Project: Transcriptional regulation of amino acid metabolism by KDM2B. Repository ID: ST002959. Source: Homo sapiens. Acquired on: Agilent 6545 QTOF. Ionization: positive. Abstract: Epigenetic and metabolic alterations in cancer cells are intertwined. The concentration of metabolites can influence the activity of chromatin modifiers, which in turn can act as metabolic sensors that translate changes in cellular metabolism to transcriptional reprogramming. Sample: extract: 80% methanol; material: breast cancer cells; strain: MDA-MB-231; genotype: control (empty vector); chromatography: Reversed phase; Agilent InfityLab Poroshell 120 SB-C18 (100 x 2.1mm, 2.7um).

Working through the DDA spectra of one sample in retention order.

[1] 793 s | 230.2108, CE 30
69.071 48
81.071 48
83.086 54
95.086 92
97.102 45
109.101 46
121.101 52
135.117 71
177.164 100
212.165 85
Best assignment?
Peaks explained: 177.164 C13H21+, 135.117 C10H15+, 95.086 C7H11+. The ion is C13H28NO2+.

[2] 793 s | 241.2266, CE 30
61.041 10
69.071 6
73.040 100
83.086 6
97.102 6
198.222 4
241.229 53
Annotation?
Fragment formulas: 97.102 C7H13+, 83.086 C6H11+, 73.040 C2H5N2O+, 69.071 C5H9+. C14H29N2O+; most likely C14H28N2O as [M+H]+. No structure assigned.
Structure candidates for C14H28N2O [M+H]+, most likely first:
4-undecylimidazolidin-2-one, CCCCCCCCCCCC1CNC(=O)N1, p=0.08
5,5-dipentyl-1,3-diazinan-2-one, CCCCCC1(CCCCC)CNC(=O)NC1, p=0.07
4,5,6-tri(propan-2-yl)-1,3-diazepan-2-one, CC(C)C1CNC(=O)NC(C(C)C)C1C(C)C, p=0.04
CCCCCC1(CCCCC)CCNC(=O)N1 (in silico), p=0.03
other, p=0.78

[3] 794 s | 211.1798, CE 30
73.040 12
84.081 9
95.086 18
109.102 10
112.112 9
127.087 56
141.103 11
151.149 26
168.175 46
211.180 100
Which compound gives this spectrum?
Peaks explained: 168.175 C11H22N+, 151.149 C11H19+, 127.087 C6H11N2O+. The ion is C12H23N2O+.

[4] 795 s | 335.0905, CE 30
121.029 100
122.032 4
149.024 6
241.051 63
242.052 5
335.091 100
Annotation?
Assigned ions: 241.051 C14H9O4+, 121.029 C7H5O2+. Tentative composition C20H15O5+.

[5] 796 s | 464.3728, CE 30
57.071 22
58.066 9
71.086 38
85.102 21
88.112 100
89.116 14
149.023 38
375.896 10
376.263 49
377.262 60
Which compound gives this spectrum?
Peaks explained: 149.023 C8H5O3+, 85.102 C6H13+, 71.086 C5H11+, 57.071 C4H9+. The ion is C28H50NO4+.

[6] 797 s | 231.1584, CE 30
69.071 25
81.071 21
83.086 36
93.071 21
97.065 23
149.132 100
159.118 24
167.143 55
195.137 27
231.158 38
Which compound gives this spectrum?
Main product ions: 167.143 C11H19O+, 159.118 C12H15+, 97.065 C6H9O+, 83.086 C6H11+, 81.071 C6H9+, 69.071 C5H9+. C12H22O4, seen as [M+H]+. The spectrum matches Dodecanedioic acid, C(CCCCCCCC(=O)O)CCC(=O)O (MSI level 2). In shorthand, FA 12:1;O2. Chain, branch and double-bond positions are not determined. Class: Lipids and lipid-like molecules / Fatty Acyls.

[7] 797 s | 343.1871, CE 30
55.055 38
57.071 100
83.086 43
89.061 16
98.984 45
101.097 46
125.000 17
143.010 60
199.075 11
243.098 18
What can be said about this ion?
Assigned ions: 143.010 C2H8O5P+, 57.071 C4H9+. C14H32O7P+; most likely C14H31O7P as [M+H]+. No structure assigned. Likely class: Organic phosphoric acids and derivatives.
Structure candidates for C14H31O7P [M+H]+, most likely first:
bis(2-butoxyethyl) 2-hydroxyethyl phosphate, CCCCOCCOP(=O)(OCCO)OCCOCCCC, p=0.30
CCCCOCCOCCOP(=O)(O)OCCOCCCC (in silico), p=0.11
other, p=0.59

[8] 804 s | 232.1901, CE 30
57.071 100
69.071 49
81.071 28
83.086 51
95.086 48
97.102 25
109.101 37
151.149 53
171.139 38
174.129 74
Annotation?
The ion is C12H26NO3+.

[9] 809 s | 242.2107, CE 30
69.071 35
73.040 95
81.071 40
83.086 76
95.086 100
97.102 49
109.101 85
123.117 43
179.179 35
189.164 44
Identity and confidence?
The ion is C14H28NO2+.
Structure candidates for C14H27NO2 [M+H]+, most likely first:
methyl (Z)-13-aminotridec-8-enoate, COC(=O)CCCCCCC=CCCCCN, p=0.22
other, p=0.78

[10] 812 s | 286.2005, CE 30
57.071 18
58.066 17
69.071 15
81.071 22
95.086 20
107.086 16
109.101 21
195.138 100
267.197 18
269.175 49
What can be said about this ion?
Assigned ions: 269.175 C15H25O4+, 195.138 C12H19O2+, 109.101 C8H13+, 95.086 C7H11+, 81.071 C6H9+, 57.071 C4H9+. C15H28NO4+; most likely C15H24O4 as [M+NH4]+. No structure assigned.

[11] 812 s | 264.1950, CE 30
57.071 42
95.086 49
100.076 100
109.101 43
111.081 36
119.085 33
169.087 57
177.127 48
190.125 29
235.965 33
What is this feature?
Fragments: 109.101 C8H13+, 100.076 C5H10NO+, 95.086 C7H11+, 57.071 C4H9+. The ion is C16H26NO2+.
Structure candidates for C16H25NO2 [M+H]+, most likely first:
Cyclexanone, O=C1CCCC1(CCN1CCOCC1)C1=CCCC1, p=0.36
other, p=0.64

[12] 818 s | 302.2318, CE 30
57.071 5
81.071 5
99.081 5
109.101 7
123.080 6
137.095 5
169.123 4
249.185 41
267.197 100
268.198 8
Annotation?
Fragment formulas: 267.197 C16H27O3+, 123.080 C8H11O+, 109.101 C8H13+, 99.081 C6H11O+. C16H32NO4+; most likely C16H28O4 as [M+NH4]+. No structure assigned.

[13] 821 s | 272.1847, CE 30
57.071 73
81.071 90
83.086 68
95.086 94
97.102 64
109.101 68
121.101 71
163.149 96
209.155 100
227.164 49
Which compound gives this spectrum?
The ion is C14H26NO4+.

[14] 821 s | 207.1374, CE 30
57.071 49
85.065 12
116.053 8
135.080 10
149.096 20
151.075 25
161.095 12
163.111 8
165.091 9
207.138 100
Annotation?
Fragments: 151.075 C9H11O2+, 149.096 C10H13O+, 57.071 C4H9+. C13H19O2+; most likely C13H18O2 as [M+H]+. No structure assigned.

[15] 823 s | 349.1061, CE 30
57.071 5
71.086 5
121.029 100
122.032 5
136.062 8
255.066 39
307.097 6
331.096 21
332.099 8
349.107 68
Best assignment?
Fragments: 307.097 C19H15O4+, 255.066 C15H11O4+, 121.029 C7H5O2+. C21H17O5+; most likely C21H16O5 as [M+H]+. No structure assigned.

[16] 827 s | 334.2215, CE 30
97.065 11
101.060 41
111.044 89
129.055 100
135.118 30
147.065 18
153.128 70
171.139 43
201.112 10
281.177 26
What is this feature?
Assigned ions: 171.139 C10H19O2+, 153.128 C10H17O+, 129.055 C6H9O3+, 111.044 C6H7O2+. C16H32NO6+; most likely C16H28O6 as [M+NH4]+. No structure assigned.
Structure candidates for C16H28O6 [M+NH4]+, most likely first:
O=C(O)CCCCCCCCCOC(=O)CCCCC(=O)O (in silico), p=0.13
other, p=0.87

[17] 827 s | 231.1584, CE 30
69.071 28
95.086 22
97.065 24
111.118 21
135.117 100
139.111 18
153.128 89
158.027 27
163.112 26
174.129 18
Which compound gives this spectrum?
Main product ions: 163.112 C11H15O+, 153.128 C10H17O+, 135.117 C10H15+, 97.065 C6H9O+, 95.086 C7H11+, 69.071 C5H9+. C12H23O4+; most likely C12H22O4 as [M+H]+. No structure assigned.
Structure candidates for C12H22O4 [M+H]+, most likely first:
Dodecanedioic acid, O=C(O)CCCCCCCCCCC(=O)O, p=0.28
11-methoxy-11-oxoundecanoic acid, COC(=O)CCCCCCCCCC(=O)O, p=0.12
other, p=0.60

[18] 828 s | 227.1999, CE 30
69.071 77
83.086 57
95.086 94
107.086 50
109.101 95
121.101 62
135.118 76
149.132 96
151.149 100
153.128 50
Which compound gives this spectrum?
Peaks explained: 151.149 C11H19+, 109.101 C8H13+, 95.086 C7H11+. C14H27O2+; most likely C14H26O2 as [M+H]+. No structure assigned.

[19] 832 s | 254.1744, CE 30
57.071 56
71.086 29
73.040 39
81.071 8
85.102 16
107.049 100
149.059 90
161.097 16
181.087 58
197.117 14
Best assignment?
Assigned ions: 181.087 C10H13O3+, 161.097 C11H13O+, 107.049 C7H7O+, 85.102 C6H13+, 71.086 C5H11+, 57.071 C4H9+. C14H24NO3+; most likely C14H20O3 as [M+NH4]+. No structure assigned.
Structure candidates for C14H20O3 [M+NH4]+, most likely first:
methyl 3-[4-[(2-methylpropan-2-yl)oxy]phenyl]propanoate, COC(=O)CCc1ccc(OC(C)(C)C)cc1, p=0.29
other, p=0.71

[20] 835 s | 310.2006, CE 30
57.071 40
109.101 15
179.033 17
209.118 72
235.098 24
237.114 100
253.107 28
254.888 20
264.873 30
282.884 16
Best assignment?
Fragments: 237.114 C13H17O4+, 209.118 C12H17O3+. C17H28NO4+; most likely C17H24O4 as [M+NH4]+. No structure assigned.

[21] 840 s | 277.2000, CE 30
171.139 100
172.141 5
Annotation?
C14H29O5+; most likely C14H28O5 as [M+H]+. No structure assigned. Likely class: Fatty Acyls.
Structure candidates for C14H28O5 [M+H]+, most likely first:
2-[2-(2-hydroxyethoxy)ethoxy]ethyl octanoate, CCCCCCCC(=O)OCCOCCOCCO, p=0.46
other, p=0.54

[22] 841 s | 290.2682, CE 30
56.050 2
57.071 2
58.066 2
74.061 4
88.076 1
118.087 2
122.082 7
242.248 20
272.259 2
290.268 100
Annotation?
Main product ions: 242.248 C15H32NO+, 122.082 C4H12NO3+. The ion is C16H36NO3+. Likely class: Organonitrogen compounds.

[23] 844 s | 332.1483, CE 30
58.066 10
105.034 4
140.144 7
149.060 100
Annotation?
Fragments: 149.060 C9H9O2+, 105.034 C7H5O+. C18H18O5, seen as [M+NH4]+; assigned to Diethylene glycol dibenzoate, O=C(OCCOCCOC(=O)c1ccccc1)c1ccccc1. Likely class: Benzene and substituted derivatives.
Structure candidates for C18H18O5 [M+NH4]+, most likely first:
Diethylene glycol dibenzoate, O=C(OCCOCCOC(=O)c1ccccc1)c1ccccc1, p=0.94
other, p=0.06

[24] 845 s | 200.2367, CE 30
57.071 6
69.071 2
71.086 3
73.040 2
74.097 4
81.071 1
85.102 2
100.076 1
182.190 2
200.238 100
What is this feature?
Assigned ions: 85.102 C6H13+, 71.086 C5H11+, 69.071 C5H9+, 57.071 C4H9+. The ion is C13H30N+.

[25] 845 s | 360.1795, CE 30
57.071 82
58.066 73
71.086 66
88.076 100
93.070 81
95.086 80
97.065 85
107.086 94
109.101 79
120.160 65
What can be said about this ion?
Fragments: 107.086 C8H11+, 88.076 C4H10NO+. Tentative composition C20H26NO5+.

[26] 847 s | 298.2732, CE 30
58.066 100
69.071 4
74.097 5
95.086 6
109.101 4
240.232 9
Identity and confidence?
Fragment formulas: 240.232 C15H30NO+, 95.086 C7H11+, 74.097 C4H12N+, 58.066 C3H8N+. The ion is C18H36NO2+.

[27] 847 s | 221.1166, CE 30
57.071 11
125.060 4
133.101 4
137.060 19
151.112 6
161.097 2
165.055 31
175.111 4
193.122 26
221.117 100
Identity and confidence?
The ion is C13H17O3+.

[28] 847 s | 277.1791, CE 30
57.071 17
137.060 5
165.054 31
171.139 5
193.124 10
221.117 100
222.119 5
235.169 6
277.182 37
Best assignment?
Peaks explained: 221.117 C13H17O3+, 165.054 C9H9O3+. C17H25O3+; most likely C17H24O3 as [M+H]+. No structure assigned.

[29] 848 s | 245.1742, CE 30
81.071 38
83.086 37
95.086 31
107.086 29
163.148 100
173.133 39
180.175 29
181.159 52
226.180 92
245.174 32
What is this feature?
Fragments: 181.159 C12H21O+, 173.133 C13H17+, 163.148 C12H19+. C13H25O4+; most likely C13H24O4 as [M+H]+. No structure assigned.
Structure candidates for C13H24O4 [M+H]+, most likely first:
Brassylic acid, O=C(O)CCCCCCCCCCCC(=O)O, p=0.12
12-methoxy-12-oxododecanoic acid, COC(=O)CCCCCCCCCCC(=O)O, p=0.03
other, p=0.85

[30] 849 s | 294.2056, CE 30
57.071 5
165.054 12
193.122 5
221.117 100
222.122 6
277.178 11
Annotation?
Assigned ions: 221.117 C13H17O3+, 165.054 C9H9O3+, 57.071 C4H9+. C17H28NO3+; most likely C17H24O3 as [M+NH4]+. No structure assigned.

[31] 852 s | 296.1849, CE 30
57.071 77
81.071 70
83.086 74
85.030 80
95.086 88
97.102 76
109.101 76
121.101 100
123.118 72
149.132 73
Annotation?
Fragments: 121.101 C9H13+, 109.101 C8H13+, 97.102 C7H13+, 95.086 C7H11+, 85.030 C4H5O2+, 57.071 C4H9+. The ion is C16H26NO4+.

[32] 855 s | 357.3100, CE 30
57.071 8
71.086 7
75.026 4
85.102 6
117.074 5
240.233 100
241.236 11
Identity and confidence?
Fragments: 240.233 C15H30NO+, 85.102 C6H13+, 71.086 C5H11+, 57.071 C4H9+. The ion is C20H41N2O3+.
Structure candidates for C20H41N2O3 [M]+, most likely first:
CCCCCCCCCCCC(=O)NCCC[N+](C)(C)CC(=O)OC, p=0.30
CCCCCCCCCCCC(=O)NCCC[N+](C)(C)CCC(=O)O (in silico), p=0.05
CCCCCCCCCCCC(=O)NCCC[N+](C)(C)C(C)C(=O)O (in silico), p=0.03
other, p=0.62

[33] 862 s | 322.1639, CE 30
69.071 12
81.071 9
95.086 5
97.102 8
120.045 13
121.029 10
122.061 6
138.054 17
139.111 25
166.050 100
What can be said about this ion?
Fragment formulas: 166.050 C8H8NO3+, 139.111 C9H15O+. The ion is C17H24NO5+.

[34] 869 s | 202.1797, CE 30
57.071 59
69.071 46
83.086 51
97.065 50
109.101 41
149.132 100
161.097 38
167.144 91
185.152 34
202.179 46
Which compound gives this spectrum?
Assigned ions: 167.144 C11H19O+, 149.132 C11H17+. The ion is C11H24NO2+.

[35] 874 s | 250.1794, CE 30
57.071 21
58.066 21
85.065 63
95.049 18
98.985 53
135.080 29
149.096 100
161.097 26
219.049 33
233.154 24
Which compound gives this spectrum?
Fragment formulas: 149.096 C10H13O+, 85.065 C5H9O+. The ion is C15H24NO2+.

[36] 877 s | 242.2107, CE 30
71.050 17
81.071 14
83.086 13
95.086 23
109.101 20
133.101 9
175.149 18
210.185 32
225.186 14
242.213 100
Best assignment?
Assigned ions: 210.185 C13H24NO+, 109.101 C8H13+, 95.086 C7H11+. The ion is C14H28NO2+.

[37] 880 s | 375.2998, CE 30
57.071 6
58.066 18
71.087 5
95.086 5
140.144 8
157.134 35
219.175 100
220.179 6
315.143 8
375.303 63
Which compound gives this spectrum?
Fragments: 219.175 C15H23O+, 157.134 C8H17N2O+. The ion is C23H39N2O2+.

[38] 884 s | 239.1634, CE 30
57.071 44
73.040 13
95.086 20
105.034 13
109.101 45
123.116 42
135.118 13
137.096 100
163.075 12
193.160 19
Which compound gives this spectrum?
C14H23O3+; most likely C14H22O3 as [M+H]+. No structure assigned.
